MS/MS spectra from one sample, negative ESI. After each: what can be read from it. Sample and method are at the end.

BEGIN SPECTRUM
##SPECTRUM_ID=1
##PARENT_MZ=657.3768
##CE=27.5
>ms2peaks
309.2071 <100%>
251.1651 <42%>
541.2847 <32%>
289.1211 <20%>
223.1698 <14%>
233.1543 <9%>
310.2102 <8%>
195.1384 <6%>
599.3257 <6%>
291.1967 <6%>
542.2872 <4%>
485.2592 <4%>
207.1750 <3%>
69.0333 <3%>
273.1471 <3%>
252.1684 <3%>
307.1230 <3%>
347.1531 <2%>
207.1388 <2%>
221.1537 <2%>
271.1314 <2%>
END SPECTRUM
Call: No confident match or formula.

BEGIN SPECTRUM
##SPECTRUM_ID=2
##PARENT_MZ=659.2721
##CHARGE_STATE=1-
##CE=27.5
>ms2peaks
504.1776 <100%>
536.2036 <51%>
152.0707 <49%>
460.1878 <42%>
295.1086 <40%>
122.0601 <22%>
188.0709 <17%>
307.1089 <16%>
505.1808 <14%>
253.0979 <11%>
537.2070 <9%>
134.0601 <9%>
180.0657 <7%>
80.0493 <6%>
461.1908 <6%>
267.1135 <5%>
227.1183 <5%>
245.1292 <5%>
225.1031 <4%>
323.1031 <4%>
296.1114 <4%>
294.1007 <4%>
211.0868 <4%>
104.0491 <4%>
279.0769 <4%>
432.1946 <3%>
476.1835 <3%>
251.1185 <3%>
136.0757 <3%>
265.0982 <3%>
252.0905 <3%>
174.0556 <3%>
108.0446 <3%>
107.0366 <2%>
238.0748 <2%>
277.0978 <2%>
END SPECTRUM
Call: C35H39N4O9-; most likely C35H40N4O9 as [M-H]-. No structure assigned. Class: Tetrapyrroles and derivatives.
Candidates for C35H40N4O9 [M-H]-, with the chance of each: C=CC1=C(C)C(C(O)c2[nH]c(C3c4[nH]c(Cc5[nH]c(C=O)c(C)c5CCO)c(C)c4C(=O)C3C(=O)OC)c(CCC(=O)O)c2C)NC1=O (in silico) 0.13; something else 0.87

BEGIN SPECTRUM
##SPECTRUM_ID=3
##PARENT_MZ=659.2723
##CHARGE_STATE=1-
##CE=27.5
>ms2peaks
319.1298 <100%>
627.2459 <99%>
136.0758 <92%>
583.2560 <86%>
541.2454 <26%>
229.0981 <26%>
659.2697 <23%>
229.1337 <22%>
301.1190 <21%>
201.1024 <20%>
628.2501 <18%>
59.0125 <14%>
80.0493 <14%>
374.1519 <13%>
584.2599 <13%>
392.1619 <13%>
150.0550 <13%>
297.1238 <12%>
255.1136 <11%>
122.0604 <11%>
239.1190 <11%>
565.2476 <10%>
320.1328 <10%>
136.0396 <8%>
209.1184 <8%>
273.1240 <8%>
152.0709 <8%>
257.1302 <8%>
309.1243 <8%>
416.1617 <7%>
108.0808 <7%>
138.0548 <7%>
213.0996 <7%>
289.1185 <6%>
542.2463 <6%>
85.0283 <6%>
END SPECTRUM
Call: C35H39N4O9-; most likely C35H40N4O9 as [M-H]-. No structure assigned.
Candidates for C35H40N4O9 [M-H]-, with the chance of each: CCc1c(Cc2[nH]c3c(c2C)C(=O)C(C(=O)OC)C3c2[nH]c(C=C3NC(=O)C(C(O)CO)=C3C)c(C)c2CCC(=O)O)[nH]c(C=O)c1C (in silico) 0.07; COC(=O)C1C(=O)c2c([nH]c(Cc3[nH]c(C=O)c(C)c3CCO)c2C)C1c1[nH]c(CC2NC(=O)C(C3CO3)=C2C)c(C)c1CCC(=O)O (in silico) 0.03; something else 0.90

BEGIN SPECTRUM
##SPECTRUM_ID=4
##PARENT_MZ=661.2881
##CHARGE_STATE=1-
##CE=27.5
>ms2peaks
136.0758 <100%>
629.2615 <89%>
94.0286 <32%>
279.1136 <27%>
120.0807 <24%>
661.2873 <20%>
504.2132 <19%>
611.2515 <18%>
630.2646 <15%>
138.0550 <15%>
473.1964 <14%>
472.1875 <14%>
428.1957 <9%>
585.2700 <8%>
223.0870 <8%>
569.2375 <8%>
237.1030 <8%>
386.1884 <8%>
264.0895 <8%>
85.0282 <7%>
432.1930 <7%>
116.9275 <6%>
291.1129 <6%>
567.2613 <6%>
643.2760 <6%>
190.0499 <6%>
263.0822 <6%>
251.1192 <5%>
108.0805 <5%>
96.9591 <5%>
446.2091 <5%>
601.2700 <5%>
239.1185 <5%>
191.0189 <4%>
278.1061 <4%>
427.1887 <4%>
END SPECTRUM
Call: C35H41N4O9-; most likely C35H42N4O9 as [M-H]-. No structure assigned. Class: Tetrapyrroles and derivatives.
Candidates for C35H42N4O9 [M-H]-, with the chance of each: CCc1c(Cc2[nH]c3c(c2C)C(=O)C(C(=O)OC)C3c2[nH]c(CC3NC(=O)C(C(O)CO)=C3C)c(C)c2CCC(=O)O)[nH]c(C=O)c1C (in silico) 0.18; something else 0.82

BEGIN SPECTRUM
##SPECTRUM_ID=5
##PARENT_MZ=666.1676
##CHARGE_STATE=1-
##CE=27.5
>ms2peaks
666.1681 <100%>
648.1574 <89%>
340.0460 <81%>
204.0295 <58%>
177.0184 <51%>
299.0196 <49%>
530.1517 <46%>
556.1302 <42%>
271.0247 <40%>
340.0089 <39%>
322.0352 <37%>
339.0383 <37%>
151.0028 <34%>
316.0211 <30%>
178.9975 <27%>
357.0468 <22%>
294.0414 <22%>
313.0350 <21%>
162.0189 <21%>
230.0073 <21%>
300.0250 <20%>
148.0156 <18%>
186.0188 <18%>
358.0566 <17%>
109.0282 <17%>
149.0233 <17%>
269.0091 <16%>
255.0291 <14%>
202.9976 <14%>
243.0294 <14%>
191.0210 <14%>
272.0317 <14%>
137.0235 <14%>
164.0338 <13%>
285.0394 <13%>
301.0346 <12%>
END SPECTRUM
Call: Best formula C29H24F3N9O7 as [M-H]-; not identified further.

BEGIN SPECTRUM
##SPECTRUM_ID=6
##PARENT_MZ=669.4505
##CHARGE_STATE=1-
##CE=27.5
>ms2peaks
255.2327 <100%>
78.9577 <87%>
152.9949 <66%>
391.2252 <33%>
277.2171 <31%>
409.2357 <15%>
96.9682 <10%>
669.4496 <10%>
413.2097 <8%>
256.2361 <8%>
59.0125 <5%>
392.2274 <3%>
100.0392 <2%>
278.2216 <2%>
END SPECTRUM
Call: Lipid: PA 16:0_18:3 (C37H67O8P, [M-H]-).

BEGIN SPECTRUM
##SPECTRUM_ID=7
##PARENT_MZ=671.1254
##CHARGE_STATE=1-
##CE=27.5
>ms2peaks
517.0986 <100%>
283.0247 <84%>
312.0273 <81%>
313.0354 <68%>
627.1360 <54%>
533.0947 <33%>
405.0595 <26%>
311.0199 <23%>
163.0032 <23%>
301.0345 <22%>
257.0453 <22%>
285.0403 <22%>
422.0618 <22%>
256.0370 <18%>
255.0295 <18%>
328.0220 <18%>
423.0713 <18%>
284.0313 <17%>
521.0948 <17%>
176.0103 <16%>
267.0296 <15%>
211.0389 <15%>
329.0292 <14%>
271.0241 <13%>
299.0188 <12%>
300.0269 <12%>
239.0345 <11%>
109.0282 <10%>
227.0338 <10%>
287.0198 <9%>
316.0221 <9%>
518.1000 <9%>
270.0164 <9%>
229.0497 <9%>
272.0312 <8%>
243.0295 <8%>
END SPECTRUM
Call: C31H27O17-; most likely C31H28O17 as [M-H]-. No structure assigned.

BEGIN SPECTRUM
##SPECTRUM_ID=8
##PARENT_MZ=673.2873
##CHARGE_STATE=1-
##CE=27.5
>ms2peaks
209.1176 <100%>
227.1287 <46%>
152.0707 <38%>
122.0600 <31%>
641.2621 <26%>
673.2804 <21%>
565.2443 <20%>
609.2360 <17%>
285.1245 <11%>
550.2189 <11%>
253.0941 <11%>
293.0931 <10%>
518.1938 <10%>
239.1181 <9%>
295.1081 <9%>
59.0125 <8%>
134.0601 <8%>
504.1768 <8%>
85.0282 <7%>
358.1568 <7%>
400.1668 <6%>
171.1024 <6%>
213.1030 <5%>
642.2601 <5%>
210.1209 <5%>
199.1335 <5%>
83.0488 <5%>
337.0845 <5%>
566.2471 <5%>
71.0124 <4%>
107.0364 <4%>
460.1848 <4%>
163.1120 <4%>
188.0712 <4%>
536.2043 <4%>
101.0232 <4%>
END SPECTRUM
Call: C36H41N4O9-; most likely C36H42N4O9 as [M-H]-. No structure assigned. Class: Tetrapyrroles and derivatives.

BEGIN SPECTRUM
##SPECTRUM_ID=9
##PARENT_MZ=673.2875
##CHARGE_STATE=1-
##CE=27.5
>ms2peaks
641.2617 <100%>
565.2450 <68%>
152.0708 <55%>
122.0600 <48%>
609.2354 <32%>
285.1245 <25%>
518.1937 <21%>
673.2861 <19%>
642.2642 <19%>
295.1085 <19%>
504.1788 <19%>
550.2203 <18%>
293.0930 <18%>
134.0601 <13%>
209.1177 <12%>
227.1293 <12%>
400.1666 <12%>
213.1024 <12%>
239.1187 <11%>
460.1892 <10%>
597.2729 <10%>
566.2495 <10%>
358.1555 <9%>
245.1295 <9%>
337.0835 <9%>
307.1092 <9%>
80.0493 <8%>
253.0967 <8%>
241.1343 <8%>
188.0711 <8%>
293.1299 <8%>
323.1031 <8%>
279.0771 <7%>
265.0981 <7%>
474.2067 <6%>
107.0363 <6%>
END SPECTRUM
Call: C36H41N4O9-; most likely C36H42N4O9 as [M-H]-. No structure assigned. Class: Tetrapyrroles and derivatives.

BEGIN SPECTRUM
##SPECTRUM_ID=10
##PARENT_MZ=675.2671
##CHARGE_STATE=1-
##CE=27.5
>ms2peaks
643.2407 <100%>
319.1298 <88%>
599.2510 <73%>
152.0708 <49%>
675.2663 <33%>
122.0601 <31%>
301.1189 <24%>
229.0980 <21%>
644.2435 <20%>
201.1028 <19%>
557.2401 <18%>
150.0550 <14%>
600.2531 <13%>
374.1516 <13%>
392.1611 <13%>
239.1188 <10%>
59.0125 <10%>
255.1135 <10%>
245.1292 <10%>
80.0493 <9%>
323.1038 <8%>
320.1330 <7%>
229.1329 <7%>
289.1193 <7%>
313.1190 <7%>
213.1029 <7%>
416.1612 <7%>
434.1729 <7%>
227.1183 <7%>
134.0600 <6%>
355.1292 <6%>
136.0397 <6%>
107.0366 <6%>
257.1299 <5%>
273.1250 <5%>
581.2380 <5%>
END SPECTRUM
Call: C35H39N4O10-; most likely C35H40N4O10 as [M-H]-. No structure assigned. Class: Tetrapyrroles and derivatives.
Candidates for C35H40N4O10 [M-H]-, with the chance of each: Ep-PxB-3, COC(=O)C1C(=O)c2c([nH]c(Cc3[nH]c(C=O)c(C)c3CCO)c2C)C1c1[nH]c(C=C2NC(=O)C(C(O)CO)=C2C)c(C)c1CCC(=O)O (in silico) 0.18; something else 0.82

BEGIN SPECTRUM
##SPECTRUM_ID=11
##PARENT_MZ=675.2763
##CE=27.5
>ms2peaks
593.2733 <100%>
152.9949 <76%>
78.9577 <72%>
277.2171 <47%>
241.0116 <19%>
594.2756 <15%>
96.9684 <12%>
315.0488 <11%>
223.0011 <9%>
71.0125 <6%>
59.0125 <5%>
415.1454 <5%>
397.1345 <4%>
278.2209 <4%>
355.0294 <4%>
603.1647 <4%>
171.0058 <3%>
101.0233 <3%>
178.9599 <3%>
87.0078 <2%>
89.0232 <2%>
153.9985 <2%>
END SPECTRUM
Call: No annotation.

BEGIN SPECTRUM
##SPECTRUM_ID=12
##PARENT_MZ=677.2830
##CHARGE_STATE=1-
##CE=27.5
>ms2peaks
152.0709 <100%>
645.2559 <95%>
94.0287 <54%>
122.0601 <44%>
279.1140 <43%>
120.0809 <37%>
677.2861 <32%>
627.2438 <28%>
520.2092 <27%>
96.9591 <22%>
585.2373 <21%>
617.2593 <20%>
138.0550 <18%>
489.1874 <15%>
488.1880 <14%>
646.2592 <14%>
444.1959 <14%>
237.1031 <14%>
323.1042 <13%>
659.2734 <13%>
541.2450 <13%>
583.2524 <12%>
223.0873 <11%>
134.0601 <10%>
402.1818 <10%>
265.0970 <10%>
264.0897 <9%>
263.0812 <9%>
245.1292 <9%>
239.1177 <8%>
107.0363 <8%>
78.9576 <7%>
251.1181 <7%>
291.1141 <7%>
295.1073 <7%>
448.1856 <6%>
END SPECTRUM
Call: Composition C35H41N4O10-; not identified further. Class: Tetrapyrroles and derivatives.

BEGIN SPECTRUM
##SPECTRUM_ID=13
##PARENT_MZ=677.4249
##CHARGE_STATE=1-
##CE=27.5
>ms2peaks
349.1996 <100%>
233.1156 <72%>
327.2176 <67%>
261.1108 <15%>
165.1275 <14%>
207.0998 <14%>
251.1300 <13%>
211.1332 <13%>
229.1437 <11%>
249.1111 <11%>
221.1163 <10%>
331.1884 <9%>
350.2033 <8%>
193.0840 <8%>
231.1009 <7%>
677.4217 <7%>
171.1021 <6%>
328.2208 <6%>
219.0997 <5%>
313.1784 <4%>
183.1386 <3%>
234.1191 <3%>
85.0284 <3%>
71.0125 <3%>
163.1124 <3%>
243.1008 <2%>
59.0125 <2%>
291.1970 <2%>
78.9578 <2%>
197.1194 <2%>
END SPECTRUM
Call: Lipid FA 18:2;O3 (C18H32O5, [2M+Na-2H]-), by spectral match. Compound class: fatty acid.

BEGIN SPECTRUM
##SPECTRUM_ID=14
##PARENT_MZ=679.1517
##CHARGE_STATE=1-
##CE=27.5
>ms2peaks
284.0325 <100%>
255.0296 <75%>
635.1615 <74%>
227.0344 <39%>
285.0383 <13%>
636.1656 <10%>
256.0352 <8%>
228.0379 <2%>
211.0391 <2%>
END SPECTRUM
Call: C30H31O18-; most likely C30H32O18 as [M-H]-. No structure assigned. Class: Flavonoids.
Candidates for C30H32O18 [M-H]-, with the chance of each: Kaempferol 3-(6G-malonylneohesperidoside), CC1OC(OC2C(Oc3c(-c4ccc(O)cc4)oc4cc(O)cc(O)c4c3=O)OC(COC(=O)CC(=O)O)C(O)C2O)C(O)C(O)C1O 0.44; something else 0.56

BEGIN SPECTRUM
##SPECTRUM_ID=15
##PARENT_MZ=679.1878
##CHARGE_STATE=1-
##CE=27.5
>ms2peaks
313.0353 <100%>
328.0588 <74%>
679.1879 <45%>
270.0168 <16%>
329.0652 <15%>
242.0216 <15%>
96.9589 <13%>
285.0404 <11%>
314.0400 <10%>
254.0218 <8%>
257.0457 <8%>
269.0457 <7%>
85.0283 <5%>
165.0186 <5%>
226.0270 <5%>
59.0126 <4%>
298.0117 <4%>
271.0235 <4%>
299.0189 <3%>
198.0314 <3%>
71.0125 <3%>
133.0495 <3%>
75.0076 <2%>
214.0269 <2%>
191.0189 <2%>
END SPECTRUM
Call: C31H35O17-; most likely C31H36O17 as [M-H]-. No structure assigned. Class: Flavonoids.

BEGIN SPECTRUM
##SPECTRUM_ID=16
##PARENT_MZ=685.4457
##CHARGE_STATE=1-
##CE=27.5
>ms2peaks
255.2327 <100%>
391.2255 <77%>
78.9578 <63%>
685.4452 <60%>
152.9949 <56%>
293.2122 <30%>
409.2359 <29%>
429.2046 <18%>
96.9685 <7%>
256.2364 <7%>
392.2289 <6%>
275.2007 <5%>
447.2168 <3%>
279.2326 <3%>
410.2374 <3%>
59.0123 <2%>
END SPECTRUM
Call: Composition C37H66O9P-; not identified further. Class: Glycerophospholipids.

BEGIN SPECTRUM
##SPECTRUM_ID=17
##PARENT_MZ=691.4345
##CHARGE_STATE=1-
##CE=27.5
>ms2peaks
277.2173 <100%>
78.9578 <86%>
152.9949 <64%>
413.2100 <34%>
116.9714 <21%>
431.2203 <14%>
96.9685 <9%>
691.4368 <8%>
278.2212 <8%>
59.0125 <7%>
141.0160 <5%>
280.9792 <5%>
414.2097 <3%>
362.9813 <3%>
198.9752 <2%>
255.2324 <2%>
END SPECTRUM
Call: Lipid: PA 18:3_18:3 (C39H65O8P, [M-H]-).

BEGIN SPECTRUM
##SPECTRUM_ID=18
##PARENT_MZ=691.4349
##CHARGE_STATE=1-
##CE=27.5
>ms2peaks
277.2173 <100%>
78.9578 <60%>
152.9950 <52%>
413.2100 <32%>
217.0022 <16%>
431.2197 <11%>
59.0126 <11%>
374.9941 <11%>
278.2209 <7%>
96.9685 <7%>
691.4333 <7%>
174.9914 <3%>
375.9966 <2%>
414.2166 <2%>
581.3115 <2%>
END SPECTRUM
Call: [M-H]- of PA 18:3_18:3, C39H65O8P (rule-based lipid annotation).

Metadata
Organism listed for the study: Cucurbita moschata
MS platform: Q Exactive
Data set: Reference metabolome of Cucurbita moschata, several tissues, redundant spectra removed
